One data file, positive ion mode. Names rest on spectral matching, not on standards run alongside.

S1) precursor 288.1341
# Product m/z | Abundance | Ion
113.0602 | 3 | 
125.0711 | 39 | C6H9N2O+
134.0602 | 2 | 
152.0528 | 26 | 
153.0658 | 15 | C7H9N2O2+
170.0633 | 11 | 
174.0550 | 7 | C10H8NO2+
195.0764 | 100 | C9H11N2O3+ loss of C6H7N
247.1354 | 2 | 
288.1318 | 8 | C15H18N3O3+ precursor
Interpretation: Composition C15H18N3O3+; not identified further. Estimated probability 1.00. Eluted at 224 s.

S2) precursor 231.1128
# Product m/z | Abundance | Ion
86.0606 | 46 | C4H8NO+
114.0552 | 100 | C5H8NO2+
118.0653 | 38 | C8H8N+
130.0652 | 28 | C9H8N+
144.0807 | 20 | C10H10N+ loss of C3H5NO2
157.0760 | 34 | C10H9N2+ loss of C3H6O2
158.0600 | 30 | C10H8NO+ loss of C3H7NO
167.0001 | 9 | 
175.0865 | 69 | C10H11N2O+ loss of C3H4O
231.1127 | 13 | C13H15N2O2+ precursor
Interpretation: Composition C13H15N2O2+; not identified further. Likely class: Indoles and derivatives. Estimated probability 1.00. Eluted at 253 s.

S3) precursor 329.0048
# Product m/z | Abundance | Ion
98.9846 | 100 | C2H4KO2+
130.0654 | 6 | C9H8N+
148.1121 | 12 | C10H14N+
174.9922 | 14 | 
175.1229 | 16 | 
176.9889 | 7 | C6H6KN2S+
220.0341 | 4 | 
226.8938 | 5 | 
264.8728 | 9 | 
282.8833 | 5 | 
Interpretation: Likely formula C10H14N2O4S2 ([M+K]+, ion C10H14KN2O4S2+). Likely class: Benzene and substituted derivatives. Estimated probability 0.94. Eluted at 262 s.

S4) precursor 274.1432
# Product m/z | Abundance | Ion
97.0652 | 14 | C6H9O+
122.0602 | 7 | C7H8NO+
132.0810 | 9 | C9H10N+
144.0808 | 7 | C10H10N+
160.0756 | 100 | C10H10NO+
178.0862 | 67 | C10H12NO2+ loss of C6H8O
190.0861 | 46 | C11H12NO2+ loss of C5H8O
233.1136 | 8 | 
256.1330 | 35 | C16H18NO2+ loss of H2O
274.1433 | 24 | C16H20NO3+ precursor
Interpretation: Likely formula C16H19NO3 ([M+H]+, ion C16H20NO3+). Estimated probability 0.74. Eluted at 274 s.

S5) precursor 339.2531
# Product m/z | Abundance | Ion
109.0649 | 24 | C7H9O+
127.1117 | 35 | C8H15O+
133.1015 | 31 | C10H13+
151.1116 | 100 | C10H15O+
165.1271 | 31 | C11H17O+
169.1340 | 21 | 
193.1583 | 36 | C13H21O+
221.1536 | 50 | C14H21O2+
303.2313 | 38 | C20H31O2+ loss of 2 H2O
321.2426 | 24 | C20H33O3+ loss of H2O
Interpretation: Composition C20H35O4+; not identified further. Estimated probability 1.00. Eluted at 298 s.

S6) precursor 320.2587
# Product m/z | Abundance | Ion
81.0705 | 2 | 
93.0703 | 2 | 
105.0703 | 2 | 
121.0650 | 73 | C8H9O+
127.0755 | 2 | 
133.0648 | 4 | 
145.0861 | 1 | 
150.0913 | 100 | C9H12NO+
203.1791 | 2 | 
320.2583 | 17 | C20H34NO2+ precursor
Interpretation: Likely formula C20H33NO2 ([M+H]+, ion C20H34NO2+). Likely class: Phenols. Estimated probability 0.87. Eluted at 312 s.
Structure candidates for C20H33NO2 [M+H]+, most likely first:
  CCCCCCCCCC(=O)CCNCCc1ccc(O)cc1 (in silico): 16%
  none of these: 84%

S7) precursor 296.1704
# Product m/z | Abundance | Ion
81.0340 | 21 | C5H5O+
85.0289 | 90 | C4H5O2+
97.0288 | 20 | C5H5O2+
109.0287 | 57 | C6H5O2+
117.0911 | 15 | C6H13O2+
127.0390 | 100 | C6H7O3+
145.0494 | 21 | C6H9O4+
187.0601 | 59 | 
205.0704 | 78 | 
251.1848 | 15 | 
Interpretation: Likely formula C12H22O7 ([M+NH4]+, ion C12H26NO7+). Estimated probability 0.98. Eluted at 218 s.
Structure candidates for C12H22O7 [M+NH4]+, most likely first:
  CCCCOC1OC(COC(C)=O)C(O)C(O)C1O (in silico): 12%
  none of these: 88%

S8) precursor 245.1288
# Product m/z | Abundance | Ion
100.0762 | 27 | C5H10NO+
118.0654 | 18 | C8H8N+
120.0810 | 26 | C8H10N+
128.0708 | 100 | C6H10NO2+
130.0653 | 22 | C9H8N+
157.0761 | 16 | C10H9N2+ loss of C4H8O2
158.0601 | 22 | C10H8NO+ loss of C4H9NO
175.0867 | 42 | C10H11N2O+ loss of C4H6O
227.1181 | 10 | C14H15N2O+ loss of H2O
245.1286 | 56 | C14H17N2O2+ precursor
Interpretation: Composition C14H17N2O2+; not identified further. Estimated probability 1.00. Eluted at 283 s.

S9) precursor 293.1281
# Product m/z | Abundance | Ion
101.0600 | 6 | C5H9O2+
105.0701 | 3 | 
121.0650 | 2 | 
143.0729 | 100 | C10H9N+•
150.0918 | 2 | 
228.9195 | 2 | 
232.1118 | 5 | C17H14N+ loss of CH3NO2
246.1276 | 9 | 
251.1181 | 2 | 
293.1283 | 96 | C18H17N2O2+ precursor
Interpretation: Likely formula C18H16N2O2 ([M+H]+, ion C18H17N2O2+). Likely class: Quinolines and derivatives. Estimated probability 0.93. Eluted at 276 s.
Structure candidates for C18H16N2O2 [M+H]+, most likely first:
  2-(3-nitro-2-phenylpropyl)quinoline, O=[N+]([O-])CC(Cc1ccc2ccccc2n1)c1ccccc1: 7%
  O=[N+]([O-])CC(Cc1ccnc2ccccc12)c1ccccc1 (in silico): 3%
  none of these: 90%

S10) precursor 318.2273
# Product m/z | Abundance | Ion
113.9639 | 34 | 
127.1117 | 30 | C8H15O+
141.9586 | 38 | 
151.1117 | 51 | C10H15O+
159.9691 | 42 | 
191.9868 | 27 | 
212.1644 | 33 | C12H22NO2+
237.1848 | 100 | C15H25O2+ loss of CH7NO3
300.2164 | 84 | C16H30NO4+ loss of H2O
318.2285 | 52 | C16H32NO5+ precursor
Interpretation: Ion formula probably C16H32NO5+. Estimated probability 0.53. Eluted at 267 s.

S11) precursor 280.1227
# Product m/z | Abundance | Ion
148.0615 | 2 | 
196.0651 | 100 | C7H10N5S+ loss of C5H8O
208.0650 | 3 | 
219.0697 | 1 | 
245.0853 | 5 | C12H13N4S+ loss of H2O + NH3
262.1119 | 15 | C12H16N5S+ loss of H2O
280.1225 | 23 | C12H18N5OS+ precursor
Interpretation: Likely formula C12H17N5OS ([M+H]+, ion C12H18N5OS+). Estimated probability 0.97. Eluted at 267 s.
Structure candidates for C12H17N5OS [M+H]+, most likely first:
  CSc1nc(NCC=C(C)CO)c2c(ncn2C)n1: 19%
  CSc1nc(NCC=C(C)CO)c2ncn(C)c2n1 (in silico): 6%
  CSc1nc(N(C)CC=C(C)CO)c2[nH]cnc2n1 (in silico): 4%
  none of these: 71%

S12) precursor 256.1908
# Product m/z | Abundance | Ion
90.9771 | 7 | 
91.0547 | 86 | C7H7+
92.0579 | 8 | 
94.0656 | 77 | C6H8N+
120.0445 | 25 | C7H6NO+
138.0550 | 28 | C7H8NO2+
154.0861 | 6 | C8H12NO2+
211.1328 | 100 | C12H19O3+ loss of C2H7N
238.0863 | 6 | 
239.1278 | 7 | 
Interpretation: Ion formula probably C14H26NO3+. Estimated probability 0.89. Eluted at 309 s.

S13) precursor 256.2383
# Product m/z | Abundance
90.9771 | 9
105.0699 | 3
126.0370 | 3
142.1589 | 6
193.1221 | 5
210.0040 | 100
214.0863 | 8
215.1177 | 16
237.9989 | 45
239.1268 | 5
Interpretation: Unknown. Eluted at 269 s.

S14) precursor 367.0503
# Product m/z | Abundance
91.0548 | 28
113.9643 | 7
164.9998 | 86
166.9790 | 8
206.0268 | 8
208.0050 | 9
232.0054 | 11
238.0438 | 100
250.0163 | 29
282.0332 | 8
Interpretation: No annotation. Eluted at 253 s.

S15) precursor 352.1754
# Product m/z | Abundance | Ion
87.0446 | 100 | C4H7O2+
91.0547 | 10 | C7H7+
130.0864 | 4 | 
163.0753 | 59 | C10H11O2+
206.1177 | 1 | 
216.1229 | 24 | C10H18NO4+
266.1385 | 1 | 
292.1540 | 13 | C16H22NO4+ loss of C2H4O2
352.1750 | 27 | C18H26NO6+ precursor
Interpretation: Ion formula probably C18H26NO6+. Estimated probability 0.76. Eluted at 223 s.

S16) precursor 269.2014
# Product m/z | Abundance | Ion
86.0960 | 1 | 
184.0996 | 1 | 
211.1228 | 13 | C14H15N2+ loss of C4H10
226.1463 | 100 | C15H18N2+•
227.0637 | 1 | 
227.1564 | 2 | 
228.1437 | 1 | 
228.1784 | 3 | 
269.2015 | 15 | C18H25N2+ precursor
Interpretation: Likely formula C18H24N2 ([M+H]+, ion C18H25N2+). Estimated probability 1.00. Eluted at 265 s.
Structure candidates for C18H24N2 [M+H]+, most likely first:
  4-N-phenyl-1-N,4-N-di(propan-2-yl)benzene-1,4-diamine, CC(C)Nc1ccc(N(c2ccccc2)C(C)C)cc1: 22%
  N-propan-2-yl-4-[4-(propan-2-ylamino)phenyl]aniline, CC(C)Nc1ccc(-c2ccc(NC(C)C)cc2)cc1: 3%
  none of these: 75%

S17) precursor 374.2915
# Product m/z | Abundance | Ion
125.0963 | 22 | C8H13O+
127.1119 | 53 | C8H15O+
133.1013 | 27 | C10H13+
151.1116 | 93 | C10H15O+
165.1274 | 22 | C11H17O+
183.1382 | 23 | C11H19O2+
193.1586 | 35 | C13H21O+
221.1536 | 65 | 
303.2314 | 70 | C20H31O2+ loss of H9NO3
321.2421 | 100 | C20H33O3+ loss of 2 H2O + NH3
Interpretation: Likely formula C20H36O5 ([M+NH4]+, ion C20H40NO5+). Likely class: Prenol lipids. Estimated probability 0.91. Eluted at 305 s.

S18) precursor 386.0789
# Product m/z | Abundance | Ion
105.0703 | 14 | 
218.0672 | 2 | 
236.0775 | 3 | 
264.0726 | 2 | 
271.0526 | 2 | 
299.0471 | 8 | C13H10F3N2OS+ loss of C3H5NO2
301.0629 | 9 | 
317.0582 | 100 | C13H12F3N2O2S+ loss of C3H3NO
345.0531 | 30 | C14H12F3N2O3S+ loss of C2H3N
368.1352 | 5 | 
Interpretation: Ion C16H15F3N3O3S+; neutral C16H14F3N3O3S, RDBE 10; structure open. Eluted at 227 s.

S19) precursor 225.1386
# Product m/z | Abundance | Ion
113.9639 | 1 | 
159.9692 | 1 | 
160.9711 | 1 | 
166.0650 | 16 | C12H8N+ loss of C3H9N
167.0728 | 2 | 
182.0838 | 7 | C12H10N2+•
183.0916 | 28 | C12H11N2+ loss of C3H6
183.9691 | 1 | 
184.0753 | 1 | 
225.1385 | 100 | C15H17N2+ precursor
Interpretation: Likely formula C15H16N2 ([M+H]+, ion C15H17N2+). Estimated probability 0.98. Eluted at 237 s.

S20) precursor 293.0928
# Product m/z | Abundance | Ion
121.0284 | 2 | C7H5O2+
128.0501 | 1 | C9H6N+
129.0573 | 6 | C9H7N+•
133.0524 | 6 | C8H7NO+•
143.0729 | 11 | C10H9N+•
146.0603 | 1 | C9H8NO+
156.0444 | 3 | C10H6NO+
265.0970 | 2 | C16H13N2O2+ loss of CO
275.0815 | 6 | C17H11N2O2+ loss of H2O
293.0923 | 100 | C17H13N2O3+ precursor
Interpretation: Likely formula C17H12N2O3 ([M+H]+, ion C17H13N2O3+). Estimated probability 0.90. Eluted at 269 s.
Structure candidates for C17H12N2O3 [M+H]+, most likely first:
  O=C(O)c1ccc(NC(=O)c2ccnc3ccccc23)cc1 (in silico): 20%
  N-(1,3-benzodioxol-5-yl)quinoline-4-carboxamide, O=C(Nc1ccc2c(c1)OCO2)c1ccnc2ccccc12: 8%
  none of these: 72%

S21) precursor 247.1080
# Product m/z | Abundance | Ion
130.0652 | 30 | C9H8N+ indolylmethyl (quinolinium)
132.0808 | 9 | C9H10N+ (*Cc1c[nH]c2ccccc12)
146.0600 | 22 | C9H8NO+
159.0916 | 87 | C10H11N2+ tryptophan immonium
170.0599 | 10 | C11H8NO+ loss of C2H7NO2
187.0865 | 14 | C11H11N2O+ loss of C2H4O2
188.0705 | 100 | C11H10NO2+ (*C(Cc1c[nH]c2ccccc12)C(=O)O)
201.1022 | 66 | C12H13N2O+ loss of CH2O2
205.0970 | 19 | C11H13N2O2+ loss of C2H2O
229.0970 | 9 | C13H13N2O2+ loss of H2O
Interpretation: [M+H]+, C13H14N2O3, CC(=O)NC(Cc1c[nH]c2ccccc12)C(=O)O, N-Acetyltryptophan [level 2]. Class: Organic acids and derivatives > Carboxylic acids and derivatives. Eluted at 240 s.

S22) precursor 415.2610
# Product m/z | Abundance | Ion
86.0972 | 3 | 
89.0599 | 2 | 
90.9769 | 1 | 
93.0702 | 1 | 
121.0650 | 79 | C8H9O+
138.0914 | 55 | C8H12NO+
185.1287 | 3 | 
208.1332 | 100 | C12H18NO2+
Interpretation: Composition C24H35N2O4+; not identified further. Likely class: Phenols. Estimated probability 1.00. Eluted at 235 s.

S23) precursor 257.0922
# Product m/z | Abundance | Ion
84.0449 | 32 | C4H6NO+
100.0397 | 7 | C4H6NO2+
112.0396 | 100 | C5H6NO2+
130.0500 | 16 | C5H8NO3+
130.0656 | 2 | 
140.0342 | 33 | C6H6NO3+
187.1808 | 2 | 
211.0273 | 4 | 
229.1330 | 8 | 
257.0924 | 30 | C14H13N2O3+ precursor
Interpretation: Likely formula C14H12N2O3 ([M+H]+, ion C14H13N2O3+). Estimated probability 0.95. Eluted at 259 s.

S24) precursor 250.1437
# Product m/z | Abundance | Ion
86.0606 | 87 | C4H8NO+
91.0547 | 5 | C7H7+
105.0702 | 100 | C8H9+
114.0916 | 7 | C6H12NO+
120.0809 | 11 | C8H10N+
128.0707 | 6 | C6H10NO2+
135.0804 | 2 | 
166.0862 | 8 | C9H12NO2+ loss of C5H8O
226.9540 | 4 | 
250.1439 | 4 | C14H20NO3+ precursor
Interpretation: Ion formula probably C14H20NO3+. Estimated probability 0.87. Eluted at 302 s.

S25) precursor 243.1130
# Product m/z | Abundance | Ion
91.0547 | 10 | C7H7+
107.0607 | 100 | C6H7N2+
123.1170 | 1 | 
125.0711 | 19 | C6H9N2O+
128.9509 | 1 | 
158.9612 | 1 | 
243.1127 | 11 | C14H15N2O2+ precursor
Interpretation: Likely formula C14H14N2O2 ([M+H]+, ion C14H15N2O2+). Estimated probability 0.93. Eluted at 312 s.
Structure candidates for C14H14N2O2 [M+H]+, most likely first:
  2-(benzylamino)-2-pyridin-3-ylacetic acid, O=C(O)C(NCc1ccccc1)c1cccnc1: 9%
  benzyl N-(4-aminophenyl)carbamate, Nc1ccc(NC(=O)OCc2ccccc2)cc1: 3%
  none of these: 88%

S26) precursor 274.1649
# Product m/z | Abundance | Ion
101.0601 | 34 | C5H9O2+
111.0444 | 32 | C6H7O2+
111.0807 | 48 | C7H11O+
113.0600 | 58 | C6H9O2+
138.0550 | 44 | 
193.1223 | 78 | C12H17O2+ loss of CH7NO3
211.1329 | 43 | C12H19O3+ loss of CH5NO2
221.1172 | 51 | C13H17O3+ loss of 2 H2O + NH3
239.1277 | 100 | C13H19O4+ loss of H2O + NH3
257.1382 | 42 | C13H21O5+ loss of NH3
Interpretation: Composition C13H24NO5+; not identified further. Estimated probability 1.00. Eluted at 241 s.

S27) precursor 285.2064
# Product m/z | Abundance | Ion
81.0705 | 39 | C6H9+
91.0548 | 33 | C7H7+
95.0859 | 32 | C7H11+
99.0809 | 100 | C6H11O+
107.0858 | 84 | C8H11+
119.0858 | 30 | C9H11+
133.1012 | 56 | C10H13+
141.1274 | 34 | C9H17O+
203.1795 | 99 | C15H23+ loss of CH6O4
249.1849 | 68 | C16H25O2+ loss of 2 H2O
Interpretation: C16H29O4+ fits the precursor and fragments; [M+H]+ of C16H28O4. Structure not assigned. Eluted at 311 s.

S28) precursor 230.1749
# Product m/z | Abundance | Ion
111.0807 | 6 | C7H11O+
118.0864 | 11 | 
119.0857 | 7 | C9H11+
121.1014 | 25 | C9H13+
135.1169 | 7 | C10H15+ loss of C2H9NO3
137.0961 | 32 | C9H13O+ loss of C3H11NO2
149.1324 | 21 | C11H17+ loss of CH7NO3
177.1273 | 36 | C12H17O+ loss of 2 H2O + NH3
195.1380 | 100 | C12H19O2+ loss of H2O + NH3
213.1483 | 14 | C12H21O3+ loss of NH3
Interpretation: Composition C12H24NO3+; not identified further. Likely class: Lactones. Estimated probability 1.00. Eluted at 301 s.

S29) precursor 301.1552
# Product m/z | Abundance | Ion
91.0546 | 12 | C7H7+
121.0767 | 4 | C7H9N2+
135.0919 | 3 | 
139.0868 | 5 | C7H11N2O+
147.0916 | 39 | C9H11N2+
165.1023 | 100 | C9H13N2O+
183.1135 | 7 | C9H15N2O2+
219.1734 | 5 | 
283.1449 | 7 | C17H19N2O2+ loss of H2O
301.1550 | 12 | C17H21N2O3+ precursor
Interpretation: Likely formula C17H20N2O3 ([M+H]+, ion C17H21N2O3+). Estimated probability 0.80. Eluted at 305 s.

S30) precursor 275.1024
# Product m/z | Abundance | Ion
84.0449 | 26 | C4H6NO+
101.0237 | 26 | C4H5O3+
112.0396 | 100 | C5H6NO2+
118.0654 | 23 | C8H8N+
130.0500 | 29 | C5H8NO3+
130.0652 | 27 | C9H8N+
140.0342 | 46 | C6H6NO3+
158.0448 | 28 | C6H8NO4+
175.0866 | 25 | C10H11N2O+
257.0916 | 55 | C14H13N2O3+ loss of H2O
Interpretation: Likely formula C14H14N2O4 ([M+H]+, ion C14H15N2O4+). Likely class: Indoles and derivatives. Estimated probability 0.98. Eluted at 233 s.
Structure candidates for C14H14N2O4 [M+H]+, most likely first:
  O=C(O)CCC(=O)NCC(=O)c1c[nH]c2ccccc12 (in silico): 22%
  none of these: 78%

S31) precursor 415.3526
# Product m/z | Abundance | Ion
84.0815 | 16 | C5H10N+
86.0970 | 100 | C5H12N+
103.1232 | 10 | C5H15N2+
239.2109 | 11 | C14H27N2O+
257.2227 | 27 | C14H29N2O2+
279.2429 | 64 | 
297.2537 | 30 | C17H33N2O2+
361.3203 | 24 | C23H41N2O+ loss of 3 H2O
379.3318 | 67 | C23H43N2O2+ loss of 2 H2O
397.3417 | 36 | C23H45N2O3+ loss of H2O
Interpretation: Ion formula probably C23H47N2O4+. Estimated probability 0.77. Eluted at 242 s.

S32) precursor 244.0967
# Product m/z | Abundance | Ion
91.0547 | 10 | C7H7+
108.0447 | 100 | C6H6NO+
126.0551 | 69 | C6H8NO2+
130.0651 | 2 | 
144.0807 | 8 | C10H10N+
149.0707 | 2 | 
184.0792 | 4 | 
198.0913 | 7 | C13H12NO+ loss of CH2O2
226.0866 | 1 | 
244.0965 | 13 | C14H14NO3+ precursor
Interpretation: Likely formula C14H13NO3 ([M+H]+, ion C14H14NO3+). Estimated probability 0.98. Eluted at 264 s.

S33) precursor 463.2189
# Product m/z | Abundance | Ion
181.0232 | 4 | 
243.1491 | 4 | 
259.1438 | 51 | C15H19N2O2+
287.1389 | 42 | C16H19N2O3+
298.1535 | 5 | C17H20N3O2+
312.1350 | 8 | C17H18N3O3+
326.1506 | 6 | C18H20N3O3+
375.1912 | 100 | C20H27N2O5+ loss of C2H4N2O2
403.1857 | 28 | C21H27N2O6+ loss of CH4N2O
446.1923 | 67 | C22H28N3O7+ loss of NH3
Interpretation: Composition C22H31N4O7+; not identified further. Estimated probability 0.93. Eluted at 277 s.

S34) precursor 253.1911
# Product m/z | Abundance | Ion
91.0546 | 1 | 
93.0704 | 1 | 
121.0650 | 75 | C8H9O+
138.0913 | 52 | C8H12NO+
208.1331 | 100 | C12H18NO2+ loss of C2H7N
212.1474 | 2 | 
Interpretation: Composition C14H25N2O2+; not identified further. Likely class: Phenols. Estimated probability 1.00. Eluted at 239 s.

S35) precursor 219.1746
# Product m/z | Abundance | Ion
81.0704 | 19 | C6H9+
95.0859 | 8 | C7H11+
105.0703 | 13 | C8H9+
107.0859 | 9 | C8H11+
109.1015 | 10 | C8H13+
120.0808 | 9 | 
121.1012 | 9 | C9H13+ loss of C6H10O
147.1165 | 7 | C11H15+ loss of C4H8O
203.1425 | 14 | C14H19O+ loss of CH4
219.1742 | 100 | C15H23O+ precursor
Interpretation: Level 4: C15H23O+. Eluted at 307 s.

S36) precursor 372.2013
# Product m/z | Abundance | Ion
81.0341 | 8 | C5H5O+
85.0290 | 28 | C4H5O2+
91.0547 | 100 | C7H7+
97.0288 | 11 | C5H5O2+
109.0287 | 13 | C6H5O2+
127.0390 | 42 | C6H7O3+
137.0597 | 28 | C8H9O2+
145.0495 | 17 | C6H9O4+
263.0912 | 25 | 
281.1018 | 21 | 
Interpretation: Likely formula C18H26O7 ([M+NH4]+, ion C18H30NO7+). Estimated probability 0.98. Eluted at 311 s.

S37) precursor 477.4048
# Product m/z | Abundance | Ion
84.0813 | 3 | C5H10N+
86.0969 | 18 | C5H12N+
103.1232 | 5 | C5H15N2+
105.0703 | 2 | C8H9+
215.1797 | 2 | C16H23+
321.2553 | 2 | C19H33N2O2+
424.3561 | 5 | C29H46NO+ loss of 2 H2O + NH3
441.3838 | 44 | C29H49N2O+ loss of 2 H2O
459.3942 | 41 | C29H51N2O2+ loss of H2O
477.4047 | 100 | C29H53N2O3+ precursor
Interpretation: Likely formula C29H52N2O3 ([M+H]+, ion C29H53N2O3+). Likely class: Steroids and steroid derivatives. Estimated probability 0.90. Eluted at 304 s.
Structure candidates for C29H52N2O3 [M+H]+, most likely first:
  CC(CCC(=O)NCCCCCN)C1CCC2C3CC(O)C4CC(O)CCC4(C)C3CCC12C (in silico): 10%
  CC(CCC(=O)NCCCN(C)C)C1CCC2C3CCC4CC(O)CCC4(C)C3CC(O)C12C: 5%
  none of these: 85%

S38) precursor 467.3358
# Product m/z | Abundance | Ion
95.0860 | 100 | C7H11+
251.1797 | 28 | C19H23+
253.1960 | 15 | C19H25+
269.1899 | 19 | 
359.2736 | 46 | 
377.2836 | 90 | C27H37O+ loss of H10O5
395.2941 | 79 | C27H39O2+ loss of H8O4
413.3051 | 74 | C27H41O3+ loss of 3 H2O
431.3148 | 58 | C27H43O4+ loss of 2 H2O
449.3259 | 15 | C27H45O5+ loss of H2O
Interpretation: Composition C27H47O6+; not identified further. Likely class: Steroids and steroid derivatives. Estimated probability 1.00. Eluted at 290 s.

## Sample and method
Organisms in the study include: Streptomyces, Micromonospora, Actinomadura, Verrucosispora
Instrument: Q Exactive
Study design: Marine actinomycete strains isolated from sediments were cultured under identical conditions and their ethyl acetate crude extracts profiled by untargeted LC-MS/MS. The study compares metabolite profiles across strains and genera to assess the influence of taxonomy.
Extract: ethyl acetate
Method: Q Exactive, C18, positive mode
Medium: medium A1
Strain: PTE-030
Material: bacterial culture crude extract
Time: 7 days
Dataset: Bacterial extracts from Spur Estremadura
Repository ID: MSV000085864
